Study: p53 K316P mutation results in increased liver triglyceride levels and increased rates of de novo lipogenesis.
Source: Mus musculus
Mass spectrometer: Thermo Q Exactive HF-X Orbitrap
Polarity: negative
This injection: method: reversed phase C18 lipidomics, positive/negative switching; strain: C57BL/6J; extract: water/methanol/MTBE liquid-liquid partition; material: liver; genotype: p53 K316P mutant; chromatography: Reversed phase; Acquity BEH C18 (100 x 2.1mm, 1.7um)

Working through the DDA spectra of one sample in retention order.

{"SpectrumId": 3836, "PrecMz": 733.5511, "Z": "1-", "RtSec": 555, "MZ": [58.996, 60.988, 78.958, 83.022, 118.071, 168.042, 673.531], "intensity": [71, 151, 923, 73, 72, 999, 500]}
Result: sphingomyelin; SM 33:1;O2; C38H77N2O6P; [M+HCOO]-.
Peaks: m/z 168.042 C8H8O4-•; m/z 673.531 C37H74N2O6P- (loss of C2H4O2)

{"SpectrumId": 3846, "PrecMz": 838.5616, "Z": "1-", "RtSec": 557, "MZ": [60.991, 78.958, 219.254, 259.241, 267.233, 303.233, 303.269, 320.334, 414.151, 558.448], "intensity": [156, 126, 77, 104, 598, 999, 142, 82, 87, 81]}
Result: The ion is C46H81NO10P-. Class: Glycerophospholipids.
Peaks: m/z 267.233 C17H31O2-; m/z 303.233 C20H31O2-; m/z 320.334 C22H42N-

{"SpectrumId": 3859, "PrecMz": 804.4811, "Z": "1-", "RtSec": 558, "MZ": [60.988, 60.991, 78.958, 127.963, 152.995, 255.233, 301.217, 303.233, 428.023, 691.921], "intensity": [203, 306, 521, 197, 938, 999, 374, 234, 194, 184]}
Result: [M-H+HCOONa]- of PE 36:5, C41H72NO8P. Another ion of the same compound would help confirm this.
Peaks: m/z 152.995 CH7NaO5P-; m/z 255.233 C16H31O2-; m/z 303.233 C20H31O2-

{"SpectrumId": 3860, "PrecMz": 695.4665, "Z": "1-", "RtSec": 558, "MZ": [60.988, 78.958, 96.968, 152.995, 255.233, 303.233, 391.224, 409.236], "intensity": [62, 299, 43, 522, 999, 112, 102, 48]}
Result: Head-group and chain ions give phosphatidic acid: PA 16:0_20:4, C39H69O8P, [M-H]-.
Peaks: m/z 255.233 C16H31O2-; m/z 303.233 C20H31O2-; m/z 409.236 C19H38O7P-

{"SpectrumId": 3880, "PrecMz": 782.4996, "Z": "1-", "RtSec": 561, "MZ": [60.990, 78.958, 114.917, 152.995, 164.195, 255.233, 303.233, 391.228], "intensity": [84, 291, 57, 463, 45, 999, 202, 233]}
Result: The ion is C42H73NO10P-. Class: Glycerophospholipids. Another ion of the same compound would help confirm this.
Peaks: m/z 255.233 C16H31O2-

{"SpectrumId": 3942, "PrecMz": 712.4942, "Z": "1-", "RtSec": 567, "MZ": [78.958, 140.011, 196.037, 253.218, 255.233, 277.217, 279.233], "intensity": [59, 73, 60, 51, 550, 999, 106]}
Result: [M-H]- of PE 16:0_18:3, C39H72NO8P (rule-based lipid annotation).
Peaks: m/z 253.218 C16H29O2-; m/z 255.233 C16H31O2-; m/z 277.217 C18H29O2-; m/z 279.233 C18H31O2-

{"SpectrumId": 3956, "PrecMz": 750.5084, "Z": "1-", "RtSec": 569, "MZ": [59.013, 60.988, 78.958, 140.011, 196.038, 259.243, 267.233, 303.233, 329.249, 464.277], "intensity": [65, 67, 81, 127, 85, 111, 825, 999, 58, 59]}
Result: Head-group and chain ions give phosphatidylethanolamine: PE 17:1_20:4, C42H74NO8P, [M-H]-.
Peaks: m/z 140.011 C6H4O4-•; m/z 196.038 C5H11NO5P-; m/z 259.243 C19H31-; m/z 267.233 C17H31O2-; m/z 303.233 C20H31O2-; m/z 329.249 C22H33O2-

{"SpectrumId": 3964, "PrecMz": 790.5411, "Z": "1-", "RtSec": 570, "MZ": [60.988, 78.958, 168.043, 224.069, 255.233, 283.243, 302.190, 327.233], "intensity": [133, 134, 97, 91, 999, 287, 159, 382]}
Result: C45H77NO8P-; most likely C45H78NO8P as [M-H]-. No structure assigned. Class: Glycerophospholipids.
Possible structures for C45H78NO8P [M-H]- (probability): PE-NMe2(16:0/22:6(4Z,7Z,10Z,13Z,16Z,19Z)), CCC=CCC=CCC=CCC=CCC=CCC=CCCC(=O)OC(COC(=O)CCCCCCCCCCCCCCC)COP(=O)(O)OCCN(C)C (0.22); PE-NMe2(22:6(4Z,7Z,10Z,13Z,16Z,19Z)/16:0), CCC=CCC=CCC=CCC=CCC=CCC=CCCC(=O)OCC(COP(=O)(O)OCCN(C)C)OC(=O)CCCCCCCCCCCCCCC (0.17); something else (0.61)
Peaks: m/z 255.233 C16H31O2-; m/z 283.243 C21H31-; m/z 302.190 C15H29NO3P-

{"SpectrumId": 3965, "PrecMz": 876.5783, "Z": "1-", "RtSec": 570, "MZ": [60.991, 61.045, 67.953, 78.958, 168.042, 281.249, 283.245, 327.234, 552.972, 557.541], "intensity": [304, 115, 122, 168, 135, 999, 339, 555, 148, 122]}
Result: C49H83NO10P-; most likely C48H82NO8P as [M+HCOO]-. No structure assigned.
Peaks: m/z 281.249 C18H33O2-; m/z 283.245 C21H31-; m/z 327.234 C22H31O2-

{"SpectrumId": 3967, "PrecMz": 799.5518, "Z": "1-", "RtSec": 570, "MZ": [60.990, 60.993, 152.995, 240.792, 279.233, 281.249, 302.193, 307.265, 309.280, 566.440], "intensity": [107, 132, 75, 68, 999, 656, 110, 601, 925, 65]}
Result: Lipid: PG 38:3 (C44H81O10P, [M-H]-).
Peaks: m/z 60.993 CHO3-; m/z 152.995 C3H6O5P-; m/z 279.233 C18H31O2-; m/z 281.249 C18H33O2-; m/z 307.265 C20H35O2-; m/z 309.280 C20H37O2-

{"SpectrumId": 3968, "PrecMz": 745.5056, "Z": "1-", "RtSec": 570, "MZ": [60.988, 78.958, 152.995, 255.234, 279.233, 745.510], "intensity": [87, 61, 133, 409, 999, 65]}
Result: Level 3: PG 16:0_18:2 | C40H75O10P | [M-H]-.
Peaks: m/z 255.234 C16H31O2-; m/z 279.233 C18H31O2-; m/z 745.510 precursor

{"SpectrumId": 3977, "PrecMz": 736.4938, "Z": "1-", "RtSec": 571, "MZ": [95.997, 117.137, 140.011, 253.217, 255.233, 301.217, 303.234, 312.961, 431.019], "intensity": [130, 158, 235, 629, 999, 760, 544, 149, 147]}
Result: Fragments are those of a phosphatidylethanolamine. Mass fits PE 36:5, C41H72NO8P, as [M-H]-.
Peaks: m/z 140.011 C2H7NO4P-; m/z 253.217 C16H29O2-; m/z 255.233 C16H31O2-; m/z 301.217 C20H29O2-; m/z 303.234 C20H31O2-

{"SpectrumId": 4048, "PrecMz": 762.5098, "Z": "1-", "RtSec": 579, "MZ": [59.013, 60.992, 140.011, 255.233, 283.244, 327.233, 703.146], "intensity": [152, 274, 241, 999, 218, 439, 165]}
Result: [M-H]- of PE 38:6, C43H74NO8P.
Peaks: m/z 255.233 C16H31O2-; m/z 283.244 C21H31-

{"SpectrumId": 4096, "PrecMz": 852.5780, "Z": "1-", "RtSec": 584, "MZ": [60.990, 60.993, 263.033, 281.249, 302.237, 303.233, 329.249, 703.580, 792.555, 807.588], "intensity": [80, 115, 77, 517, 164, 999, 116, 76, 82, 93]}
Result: Lipid: PC 18:1_20:4 (C46H82NO8P, [M+HCOO]-).
Peaks: m/z 60.993 CHO3-; m/z 263.033 C9H12O7P-; m/z 281.249 C18H33O2-; m/z 303.233 C20H31O2-; m/z 329.249 C22H33O2-; m/z 703.580 C44H80O4P- (loss of C3H3NO6); m/z 792.555 C45H79NO8P- (loss of C2H4O2)

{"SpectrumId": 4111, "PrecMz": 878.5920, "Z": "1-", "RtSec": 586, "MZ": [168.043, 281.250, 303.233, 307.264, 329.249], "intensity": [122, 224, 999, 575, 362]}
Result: C49H85NO10P-; most likely C48H84NO8P as [M+HCOO]-. No structure assigned. Class: Glycerophospholipids.
Peaks: m/z 168.043 C4H11NO4P-; m/z 281.250 C18H33O2-; m/z 303.233 C20H31O2-; m/z 307.264 C20H35O2-; m/z 329.249 C22H33O2-

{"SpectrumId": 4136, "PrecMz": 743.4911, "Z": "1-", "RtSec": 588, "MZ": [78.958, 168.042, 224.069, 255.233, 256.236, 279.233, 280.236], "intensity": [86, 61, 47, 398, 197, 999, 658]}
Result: C40H72O10P-; most likely C40H73O10P as [M-H]-. No structure assigned.
Peaks: m/z 255.233 C16H31O2-; m/z 279.233 C18H31O2-

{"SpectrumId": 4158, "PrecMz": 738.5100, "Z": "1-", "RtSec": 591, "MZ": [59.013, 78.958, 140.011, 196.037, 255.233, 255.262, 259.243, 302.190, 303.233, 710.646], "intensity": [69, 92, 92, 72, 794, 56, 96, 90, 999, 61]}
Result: Level 3: PE 16:0_20:4 | C41H74NO8P | [M-H]-.
Peaks: m/z 255.233 C16H31O2-; m/z 259.243 C19H31-; m/z 302.190 C15H29NO3P-; m/z 303.233 C20H31O2-

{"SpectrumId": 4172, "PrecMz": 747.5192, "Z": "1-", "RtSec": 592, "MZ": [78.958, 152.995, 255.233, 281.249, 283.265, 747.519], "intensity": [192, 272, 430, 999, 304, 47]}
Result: Head-group and chain ions give phosphatidylglycerol (or its isomer BMP): PG 16:0_18:1, C40H77O10P, [M-H]-.
Peaks: m/z 255.233 C16H31O2-; m/z 281.249 C18H33O2-; m/z 283.265 C18H35O2-; m/z 747.519 precursor

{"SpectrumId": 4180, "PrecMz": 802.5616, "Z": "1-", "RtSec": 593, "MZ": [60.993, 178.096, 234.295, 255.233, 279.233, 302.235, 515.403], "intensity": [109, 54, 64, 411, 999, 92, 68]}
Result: [M+HCOO]- of PC 34:2, C42H80NO8P.
Peaks: m/z 60.993 CHO3-; m/z 255.233 C16H31O2-; m/z 279.233 C18H31O2-; m/z 302.235 C16H32NO4-

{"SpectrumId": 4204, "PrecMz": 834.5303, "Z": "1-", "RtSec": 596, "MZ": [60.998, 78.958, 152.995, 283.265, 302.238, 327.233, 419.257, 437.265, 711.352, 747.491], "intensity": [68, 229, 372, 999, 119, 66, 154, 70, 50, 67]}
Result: The ion is C46H77NO10P-.
Peaks: m/z 283.265 C18H35O2-; m/z 419.257 C21H40O6P-

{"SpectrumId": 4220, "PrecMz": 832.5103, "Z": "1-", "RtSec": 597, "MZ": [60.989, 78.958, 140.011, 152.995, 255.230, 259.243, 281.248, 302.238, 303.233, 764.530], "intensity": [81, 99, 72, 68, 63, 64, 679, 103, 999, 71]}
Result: [M-H+HCOONa]- of PE 38:5, C43H76NO8P. Another ion of the same compound would help confirm this.
Peaks: m/z 152.995 CH7NaO5P-; m/z 259.243 C19H31-

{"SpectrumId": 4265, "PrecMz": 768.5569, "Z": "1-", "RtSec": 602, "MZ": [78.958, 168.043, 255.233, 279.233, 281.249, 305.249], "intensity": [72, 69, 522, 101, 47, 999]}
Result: C43H79NO8P-; most likely C43H80NO8P as [M-H]-. No structure assigned.
Possible structures for C43H80NO8P [M-H]- (probability): PE-NMe2(16:0/20:3(5Z,8Z,11Z)), CCCCCCCCC=CCC=CCC=CCCCC(=O)OC(COC(=O)CCCCCCCCCCCCCCC)COP(=O)(O)OCCN(C)C (0.28); PE-NMe2(20:3(8Z,11Z,14Z)/16:0), CCCCCC=CCC=CCC=CCCCCCCC(=O)OCC(COP(=O)(O)OCCN(C)C)OC(=O)CCCCCCCCCCCCCCC (0.12); PE-NMe2(18:3(6Z,9Z,12Z)/18:0), CCCCCC=CCC=CCC=CCCCCC(=O)OCC(COP(=O)(O)OCCN(C)C)OC(=O)CCCCCCCCCCCCCCCCC (0.04); something else (0.56)
Peaks: m/z 168.043 C4H11NO4P-; m/z 255.233 C16H31O2-; m/z 279.233 C18H31O2-; m/z 281.249 C18H33O2-; m/z 305.249 C20H33O2-

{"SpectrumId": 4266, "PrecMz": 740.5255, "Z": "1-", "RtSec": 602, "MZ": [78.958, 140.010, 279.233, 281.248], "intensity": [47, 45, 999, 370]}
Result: Level 3: PE 18:1_18:2 | C41H76NO8P | [M-H]-.
Peaks: m/z 279.233 C18H31O2-

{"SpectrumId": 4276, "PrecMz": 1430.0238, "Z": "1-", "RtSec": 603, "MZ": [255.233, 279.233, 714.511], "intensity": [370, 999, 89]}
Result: [2M-H]- of PE 34:2, C39H74NO8P. Another ion of the same compound would help confirm this.
Peaks: m/z 255.233 C16H31O2-; m/z 279.233 C18H31O2-

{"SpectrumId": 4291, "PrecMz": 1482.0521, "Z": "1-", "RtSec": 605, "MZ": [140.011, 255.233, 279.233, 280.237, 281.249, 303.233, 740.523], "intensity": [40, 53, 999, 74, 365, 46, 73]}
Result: [2M-H]- of PE 36:3, C41H76NO8P. Another ion of the same compound would help confirm this.
Peaks: m/z 255.233 C16H31O2-; m/z 279.233 C18H31O2-; m/z 281.249 C18H33O2-; m/z 303.233 C20H31O2-

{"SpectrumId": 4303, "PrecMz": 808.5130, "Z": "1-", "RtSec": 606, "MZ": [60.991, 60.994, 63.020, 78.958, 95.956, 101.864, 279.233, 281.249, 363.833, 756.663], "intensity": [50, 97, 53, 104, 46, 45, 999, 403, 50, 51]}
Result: The ion is C42H76NNaO10P-. Another ion of the same compound would help confirm this.
Peaks: m/z 60.994 CHO3-; m/z 279.233 C18H31O2-

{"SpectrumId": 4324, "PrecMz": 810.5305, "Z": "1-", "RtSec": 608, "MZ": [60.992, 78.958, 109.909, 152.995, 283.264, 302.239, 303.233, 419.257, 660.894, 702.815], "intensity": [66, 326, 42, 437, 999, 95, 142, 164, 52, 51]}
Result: The ion is C44H77NO10P-. Class: Glycerophospholipids.
Peaks: m/z 283.264 C18H35O2-; m/z 303.233 C20H31O2-; m/z 419.257 C21H40O6P-

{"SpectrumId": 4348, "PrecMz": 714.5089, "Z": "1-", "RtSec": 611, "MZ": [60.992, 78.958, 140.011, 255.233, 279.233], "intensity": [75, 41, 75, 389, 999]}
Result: Fragments are those of a phosphatidylethanolamine. Mass fits PE 16:0_18:2, C39H74NO8P, as [M-H]-.
Peaks: m/z 255.233 C16H31O2-; m/z 279.233 C18H31O2-

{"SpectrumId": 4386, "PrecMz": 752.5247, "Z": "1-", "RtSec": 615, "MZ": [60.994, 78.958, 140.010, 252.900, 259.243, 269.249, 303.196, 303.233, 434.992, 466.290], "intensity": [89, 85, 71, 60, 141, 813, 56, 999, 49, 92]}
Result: C42H75NO8P-; most likely C42H76NO8P as [M-H]-. No structure assigned. Class: Glycerophospholipids.
Peaks: m/z 60.994 CHO3-; m/z 269.249 C17H33O2-; m/z 303.233 C20H31O2-

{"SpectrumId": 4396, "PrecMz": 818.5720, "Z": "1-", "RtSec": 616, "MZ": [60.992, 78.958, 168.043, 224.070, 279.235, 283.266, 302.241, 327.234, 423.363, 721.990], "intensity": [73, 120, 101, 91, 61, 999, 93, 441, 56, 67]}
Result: C47H81NO8P-; most likely C47H82NO8P as [M-H]-. No structure assigned. Class: Glycerophospholipids.
Possible structures for C47H82NO8P [M-H]- (probability): CCC=CCC=CCC=CCC=CCC=CCC=CCCC(=O)OC(COC(=O)CCCCCCCCCCCCCCCCC)COP(=O)(O)OCCN(C)C (0.30); CCC=CCC=CCC=CCC=CCC=CCC=CCCC(=O)OCC(COP(=O)(O)OCCN(C)C)OC(=O)CCCCCCCCCCCCCCCCC (0.18); something else (0.52)
Peaks: m/z 168.043 C8H8O4-•; m/z 224.070 C7H15NO5P-; m/z 279.235 C18H31O2-; m/z 283.266 C18H35O2-; m/z 327.234 C22H31O2-

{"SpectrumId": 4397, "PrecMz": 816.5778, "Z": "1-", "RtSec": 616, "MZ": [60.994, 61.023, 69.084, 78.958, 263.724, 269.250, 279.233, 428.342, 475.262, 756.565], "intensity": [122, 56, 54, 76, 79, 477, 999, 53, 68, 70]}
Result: Best ion formula, uncertain: C44H83NO10P-.
Peaks: m/z 60.994 CHO3-; m/z 269.250 C17H33O2-; m/z 279.233 C18H31O2-

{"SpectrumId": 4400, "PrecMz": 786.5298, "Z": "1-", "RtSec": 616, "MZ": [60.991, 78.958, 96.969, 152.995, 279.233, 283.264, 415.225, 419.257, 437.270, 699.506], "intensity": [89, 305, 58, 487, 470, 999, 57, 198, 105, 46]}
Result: The ion is C42H77NO10P-. Class: Glycerophospholipids.
Peaks: m/z 279.233 C18H31O2-; m/z 283.264 C18H35O2-; m/z 419.257 C21H40O6P-; m/z 437.270 C21H42O7P-

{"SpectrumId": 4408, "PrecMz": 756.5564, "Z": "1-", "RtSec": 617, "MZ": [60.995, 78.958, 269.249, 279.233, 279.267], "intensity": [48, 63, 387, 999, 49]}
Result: The ion is C42H79NO8P-. Class: Glycerophospholipids.
Peaks: m/z 269.249 C17H33O2-; m/z 279.233 C18H31O2-

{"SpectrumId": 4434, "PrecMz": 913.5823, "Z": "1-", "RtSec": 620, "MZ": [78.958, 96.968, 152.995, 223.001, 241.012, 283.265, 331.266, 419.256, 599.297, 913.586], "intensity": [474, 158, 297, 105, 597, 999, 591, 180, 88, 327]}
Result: [M-H]- of PI 18:0_22:4, C49H87O13P (rule-based lipid annotation).
Peaks: m/z 283.265 C18H35O2-; m/z 331.266 C22H35O2-; m/z 913.586 precursor

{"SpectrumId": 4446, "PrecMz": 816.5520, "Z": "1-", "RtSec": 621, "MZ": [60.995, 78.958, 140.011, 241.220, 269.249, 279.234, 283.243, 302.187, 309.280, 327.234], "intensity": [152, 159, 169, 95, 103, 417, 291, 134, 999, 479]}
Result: Fragments are those of a phosphatidylethanolamine. Mass fits PE 20:1_22:6, C47H80NO8P, as [M-H]-.
Peaks: m/z 140.011 C6H4O4-•; m/z 269.249 C17H33O2-; m/z 279.234 C18H31O2-; m/z 283.243 C21H31-; m/z 309.280 C20H37O2-; m/z 327.234 C22H31O2-

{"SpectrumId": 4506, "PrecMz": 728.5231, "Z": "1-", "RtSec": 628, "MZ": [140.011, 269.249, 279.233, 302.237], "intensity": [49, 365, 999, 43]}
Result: Fragments are those of a phosphatidylethanolamine. Mass fits PE 17:0_18:2, C40H76NO8P, as [M-H]-.
Peaks: m/z 269.249 C17H33O2-; m/z 279.233 C18H31O2-

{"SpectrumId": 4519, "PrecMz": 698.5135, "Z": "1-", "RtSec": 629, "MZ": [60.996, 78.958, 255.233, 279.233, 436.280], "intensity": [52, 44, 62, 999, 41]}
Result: C39H73NO7P-; most likely C39H74NO7P as [M-H]-. No structure assigned. Class: Glycerophospholipids.
Peaks: m/z 255.233 C16H31O2-; m/z 279.233 C18H31O2-

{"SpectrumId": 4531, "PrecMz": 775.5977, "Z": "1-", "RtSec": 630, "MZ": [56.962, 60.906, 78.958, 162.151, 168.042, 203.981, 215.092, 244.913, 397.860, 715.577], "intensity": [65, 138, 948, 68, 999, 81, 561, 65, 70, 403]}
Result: Fragments are those of a sphingomyelin. Mass fits SM 36:1;O2, C41H83N2O6P, as [M+HCOO]-.
Peaks: m/z 162.151 C8H20NO2-; m/z 215.092 C10H15O5-; m/z 715.577 C40H80N2O6P- (loss of C2H4O2)
